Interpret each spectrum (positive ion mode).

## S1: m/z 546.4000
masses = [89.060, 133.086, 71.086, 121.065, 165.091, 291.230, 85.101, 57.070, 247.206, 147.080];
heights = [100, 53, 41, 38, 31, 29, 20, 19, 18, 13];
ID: Likely formula C29H52O8 ([M+NH4]+, ion C29H56NO8+). Likely class: Phenol ethers. Elutes at 6.9 min.
Annotated peaks: m/z 247.206 C17H27O+; m/z 165.091 C10H13O2+; m/z 147.080 C10H11O+; m/z 121.065 C8H9O+; m/z 85.101 C6H13+; m/z 71.086 C5H11+; m/z 57.070 C4H9+
Candidates for C29H52O8 [M+NH4]+, with the chance of each: CCCCCCCCCc1ccc(OCCOCCOCCOCCOCCOCCOCCO)cc1, p=49%; CCCCCCC(C)(C)c1ccc(OCCOCCOCCOCCOCCOCCOCCO)cc1, p=6%; CCC(C)CCC(CC)c1ccc(OCCOCCOCCOCCOCCOCCOCCO)cc1, p=5%; CC(C)CCCCCCc1ccc(OCCOCCOCCOCCOCCOCCOCCO)cc1, p=3%; something else, p=37%

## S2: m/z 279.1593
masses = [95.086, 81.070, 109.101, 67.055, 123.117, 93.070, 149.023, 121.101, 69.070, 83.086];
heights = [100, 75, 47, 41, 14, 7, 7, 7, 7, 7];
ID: Likely formula C16H22O4 ([M+H]+, ion C16H23O4+). Elutes at 6.8 min.
Annotated peaks: m/z 149.023 C8H5O3+; m/z 123.117 C9H15+; m/z 121.101 C9H13+; m/z 109.101 C8H13+; m/z 95.086 C7H11+; m/z 93.070 C7H9+; m/z 83.086 C6H11+; m/z 81.070 C6H9+; m/z 69.070 C5H9+; m/z 67.055 C5H7+

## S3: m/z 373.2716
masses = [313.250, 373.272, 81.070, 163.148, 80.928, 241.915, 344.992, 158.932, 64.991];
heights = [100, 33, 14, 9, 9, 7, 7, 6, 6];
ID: Composition C22H38NaO3+; not identified further. Another ion of the same compound would help confirm this. Elutes at 7.4 min.
Annotated peaks: m/z 373.272 precursor; m/z 313.250 C20H34NaO+ (C2H4O2 lost); m/z 163.148 C12H19+; m/z 81.070 C6H9+

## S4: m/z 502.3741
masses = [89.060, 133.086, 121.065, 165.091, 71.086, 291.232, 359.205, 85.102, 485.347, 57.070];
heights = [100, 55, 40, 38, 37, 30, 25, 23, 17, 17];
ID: Composition C27H52NO7+; not identified further. Likely class: Benzene and substituted derivatives. Elutes at 6.9 min.
Annotated peaks: m/z 485.347 C27H49O7+ (NH3 lost); m/z 359.205 C18H31O7+; m/z 165.091 C10H13O2+; m/z 121.065 C8H9O+; m/z 85.102 C6H13+; m/z 71.086 C5H11+; m/z 57.070 C4H9+

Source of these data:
Source given for the study: environmental samples
Acquired on: Q Exactive
Study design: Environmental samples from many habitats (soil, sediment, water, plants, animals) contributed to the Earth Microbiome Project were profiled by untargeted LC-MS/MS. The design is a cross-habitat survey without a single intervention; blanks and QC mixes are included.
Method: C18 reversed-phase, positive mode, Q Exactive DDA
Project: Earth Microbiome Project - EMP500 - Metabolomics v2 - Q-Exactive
